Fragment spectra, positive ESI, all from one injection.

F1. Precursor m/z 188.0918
+++, above 50% of base peak: 84.0448 [C4H6NO+] 84.9601
++, 10-50%: 85.0289 [C4H5O2+] 125.9865 143.9966 188.0916 [C8H14NO4+ precursor]
+, below 10%: 56.0503 56.9655 59.0499 60.0450 61.0291 [C2H5O2+] 71.0497 83.0497 85.9635 87.0445 [C4H7O2+] 102.9707 110.0603 111.0442 120.9809 126.0551 [C6H8NO2+ loss of C2H6O2] 128.0706 [C6H10NO2+ loss of C2H4O2] 167.0132
Composition C8H14NO4+; not identified further. Elutes at 5.6 min.
Structure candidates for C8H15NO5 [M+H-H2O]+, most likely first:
2-(Acetylamino)-2,6-Dideoxy-Alpha-Galactopyranose, CC(=O)NC1C(O)OC(C)C(O)C1O, p=0.24
N-(3,4,5-trihydroxy-6-methyloxan-2-yl)acetamide, CC(=O)NC1OC(C)C(O)C(O)C1O, p=0.05
other, p=0.71

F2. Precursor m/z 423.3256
+++, above 50% of base peak: 95.0858 [C7H11+] 105.0701 [C8H9+] 119.0857 [C9H11+] 131.0855 [C10H11+] 187.1481 [C14H19+] 189.1637 [C14H21+] 191.1792 [C14H23+] 423.3253 [C29H43O2+ precursor]
++, 10-50%: 69.0703 [C5H9+] 81.0704 [C6H9+] 93.0703 [C7H9+] 107.0858 [C8H11+] 109.1012 [C8H13+] 121.1011 [C9H13+] 133.1013 [C10H13+] 135.1169 [C10H15+] 145.1010 [C11H13+] 147.1168 [C11H15+] 149.1323 [C11H17+] 159.1169 [C12H15+] 161.1328 [C12H17+] 173.1324 [C13H17+] 175.1482 [C13H19+] 201.1637 [C15H21+] 203.1790 [C15H23+] 219.1375 [C14H19O2+] 233.1527 377.3193 [C28H41+ loss of CH2O2]
Level 3: related to the [M+H-H2O]+ ion of Ursolic acid, CC1CCC2(C(=O)O)CCC3(C)C(=CCC4C5(C)CCC(O)C(C)(C)C5CCC43C)C2C1C, with -CH4 (-16.0313 Da). 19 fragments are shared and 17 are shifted. Ion formula C29H43O2+. The formula is firmer than the structure. Elutes at 5.4 min.

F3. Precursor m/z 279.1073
+++, above 50% of base peak: 85.0288 [C4H5O2+]
++, 10-50%: 57.0342 [C3H5O+] 69.0341 [C4H5O+] 71.0497 [C4H7O+] 73.0289 [C3H5O2+] 75.0445 [C3H7O2+] 83.0498 [C5H7O+] 97.0286 [C5H5O2+] 115.0390 [C5H7O3+] 129.0547 [C6H9O3+] 147.0650 [C6H11O4+] 149.0237 [C8H5O3+]
+, below 10%: 55.0185 55.0548 81.0341 87.0445 95.0493 111.0443 [C6H7O2+] 127.0390 139.0388 157.0491 171.0656 182.0389 219.0565 225.0751 243.0860 244.9258
Composition C11H19O8+; not identified further. Class: Organooxygen compounds. Elutes at 5.1 min.

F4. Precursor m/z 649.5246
+++, above 50% of base peak: 69.0705 [C5H9+] 81.0704 [C6H9+] 95.0859 [C7H11+] 97.1015 [C7H13+] 433.4402
++, 10-50%: 55.0550 [C4H7+] 57.0707 [C4H9+] 67.0548 [C5H7+] 83.0861 [C6H11+] 109.1013 [C8H13+] 111.1172 [C8H15+] 123.1169 [C9H15+] 415.4280 451.4492
+, below 10%: 71.0497 [C4H7O+] 71.0863 [C5H11+] 79.0549 [C6H7+] 93.0703 [C7H9+] 121.1013 [C9H13+] 125.1324 [C9H17+] 137.1327 [C10H17+] 164.0683 231.0558 297.2320 348.8857 401.7479 407.4235 416.9543
C36H73O9+; most likely C36H72O9 as [M+H]+. No structure assigned. Class: Fatty Acyls. Elutes at 7.8 min.
Structure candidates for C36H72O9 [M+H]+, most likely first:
1-(O-glucopyranosyl)-(1,3R,27S,29R)-triacontanetetrol, CC(O)CC(O)CCCCCCCCCCCCCCCCCCCCCCCC(O)CCOC1OC(CO)C(O)C(O)C1O, p=0.48
other, p=0.52

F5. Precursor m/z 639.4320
+++, above 50% of base peak: 100.1124 [C6H14N+]
++, 10-50%: 86.0969 [C5H12N+] 327.2265 611.4361
+, below 10%: 55.0549 58.0659 [C3H8N+] 72.0814 [C4H10N+] 73.0652 81.0700 101.0599 140.1436 146.1178 154.1222 228.1588 [C12H22NO3+] 258.8330 285.2165 [C15H29N2O3+] 299.2330 [C16H31N2O3+] 383.4493 458.3190 506.6834 509.2943 557.0728 597.8412 639.4310 [C33H59N4O8+ precursor]
C33H59N4O8+; most likely C33H58N4O8 as [M+H]+. No structure assigned. Class: Peptidomimetics. Elutes at 7.6 min.
Structure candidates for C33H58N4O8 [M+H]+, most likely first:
Sporidesmolide-I, CC(C)CC1N=C(O)C(C(C)C)N=C(O)C(C(C)C)OC(=O)C(CC(C)C)N(C)C(=O)C(C(C)C)N=C(O)C(C(C)C)OC1=O, p=0.30
CC(C)CC1NC(=O)C(C(C)C)NC(=O)CC(C)COC(=O)C(CC(C)C)N(C)C(=O)C(C(C)C)NC(=O)C(C(C)C)OC1=O, p=0.15
other, p=0.55

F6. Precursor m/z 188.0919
+++, above 50% of base peak: 84.0448 [C4H6NO+]
++, 10-50%: 84.9602 85.0288 [C4H5O2+] 188.0918 [C8H14NO4+ precursor]
+, below 10%: 56.0502 56.9655 59.0497 61.0291 [C2H5O2+] 82.0656 83.0495 [C5H7O+] 87.0443 102.9706 110.0603 125.9863 126.0552 [C6H8NO2+ loss of C2H6O2] 128.0703 143.9968 164.9612 167.0130
Composition C8H14NO4+; not identified further. Elutes at 5.1 min.
Structure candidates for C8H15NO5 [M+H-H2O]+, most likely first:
2-(Acetylamino)-2,6-Dideoxy-Alpha-Galactopyranose, CC(=O)NC1C(O)OC(C)C(O)C1O, p=0.25
N-(3,4,5-trihydroxy-6-methyloxan-2-yl)acetamide, CC(=O)NC1OC(C)C(O)C(O)C1O, p=0.05
other, p=0.70

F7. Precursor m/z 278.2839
+++, above 50% of base peak: 278.2835 [C19H36N+ precursor]
++, 10-50%: 67.0548 [C5H7+] 95.0858 [C7H11+]
+, below 10%: 55.0550 [C4H7+] 55.9351 69.0704 [C5H9+] 74.9838 79.0545 [C6H7+] 81.0704 [C6H9+] 83.0859 [C6H11+] 109.1012 [C8H13+] 112.1117 [C7H14N+] 135.0037 154.1581 183.9114 201.9232 213.9218 236.1717 236.9406
Composition C19H36N+; not identified further. Elutes at 5.8 min.

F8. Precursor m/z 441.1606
+++, above 50% of base peak: 85.0289 [C4H5O2+]
++, 10-50%: 69.0340 [C4H5O+] 71.0498 [C4H7O+] 73.0289 [C3H5O2+] 97.0288 [C5H5O2+] 115.0392 [C5H7O3+] 129.0548 [C6H9O3+]
+, below 10%: 57.0342 [C3H5O+] 61.0289 72.9113 75.0445 [C3H7O2+] 81.8678 83.0497 [C5H7O+] 111.0445 113.0756 127.0389 [C6H7O3+] 127.8379 133.0492 [C5H9O4+] 141.9488 145.0494 [C6H9O4+] 147.0655 [C6H11O4+] 157.0493 [C7H9O4+] 225.0765 259.0790 279.1056 295.1000 313.3276 326.0741
Composition C17H29O13+; not identified further. Class: Organooxygen compounds. Elutes at 5.1 min.

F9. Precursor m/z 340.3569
+++, above 50% of base peak: 155.1428 [C10H19O+] 340.3565 [C22H46NO+ precursor]
++, 10-50%: 71.0496 [C4H7O+] 85.1016 [C6H13+] 95.0860 [C7H11+] 113.0963 [C7H13O+] 186.2213 [C12H28N+]
+, below 10%: 57.0706 [C4H9+] 63.9192 67.0550 69.0706 79.9885 81.0703 [C6H9+] 82.0289 109.1019 148.8353 254.9000
Composition C22H46NO+; not identified further. Elutes at 6.5 min.

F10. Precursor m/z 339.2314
+++, above 50% of base peak: 339.2311 [C23H31O2+ precursor]
++, 10-50%: 81.0704 [C6H9+] 95.0856 [C7H11+] 105.0701 [C8H9+] 131.0857 [C10H11+] 145.1010 [C11H13+] 175.1478 [C13H19+] 279.2103 [C21H27+ loss of C2H4O2] 293.2258 [C22H29+ loss of CH2O2]
+, below 10%: 67.0549 [C5H7+] 69.0705 [C5H9+] 79.0546 [C6H7+] 91.0546 [C7H7+] 107.0856 [C8H11+] 119.0853 [C9H11+] 133.1009 [C10H13+] 147.1157 157.1005 [C12H13+] 159.1165 [C12H15+] 161.1320 [C12H17+] 171.1166 [C13H15+] 197.1319 [C15H17+] 199.1477 [C15H19+] 209.1331 [C16H17+] 211.1484 [C16H19+] 223.1477 [C17H19+] 237.1637 [C18H21+] 259.1672
Ion formula probably C23H31O2+. Elutes at 7.7 min.

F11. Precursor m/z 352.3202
+++, above 50% of base peak: 67.0548 [C5H7+] 81.0704 [C6H9+] 95.0859 [C7H11+] 109.1011 [C8H13+] 335.2939 [C22H39O2+ loss of NH3]
++, 10-50%: 55.0549 [C4H7+] 57.0706 [C4H9+] 69.0702 [C5H9+] 71.0861 [C5H11+] 83.0859 [C6H11+] 93.0702 [C7H9+] 123.1170 [C9H15+] 352.3211 [C22H42NO2+ precursor]
+, below 10%: 79.0548 [C6H7+] 83.0494 84.9599 91.0542 [C7H7+] 92.8851 105.0708 [C8H9+] 107.0854 [C8H11+] 121.1014 [C9H13+] 122.0651 141.1274 [C9H17O+] 153.1276 [C10H17O+] 161.1322 [C12H17+]
Composition C22H42NO2+; not identified further. Elutes at 7.6 min.

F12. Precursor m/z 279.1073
+++, above 50% of base peak: 85.0288 [C4H5O2+]
++, 10-50%: 57.0342 [C3H5O+] 69.0340 [C4H5O+] 71.0497 [C4H7O+] 75.0447 [C3H7O2+] 97.0288 [C5H5O2+] 115.0392 [C5H7O3+] 149.0236 [C8H5O3+]
+, below 10%: 56.9656 57.0708 [C4H9+] 73.0290 [C3H5O2+] 111.0444 [C6H7O2+] 129.0544 [C6H9O3+] 140.9912 162.8944 185.8770 223.9294
Composition C11H19O8+; not identified further. Class: Organooxygen compounds. Elutes at 5.6 min.

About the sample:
Mass spectrometer: Q Exactive Plus
Study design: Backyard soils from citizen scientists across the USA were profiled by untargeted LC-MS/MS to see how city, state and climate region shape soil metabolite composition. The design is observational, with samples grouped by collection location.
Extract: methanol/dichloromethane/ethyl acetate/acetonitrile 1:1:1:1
Setting: city: Oak Ridge
State: TN
Material: backyard soil
Method: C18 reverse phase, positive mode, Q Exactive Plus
Project: Universtiy of Oklahoma USA soils 2019
Repository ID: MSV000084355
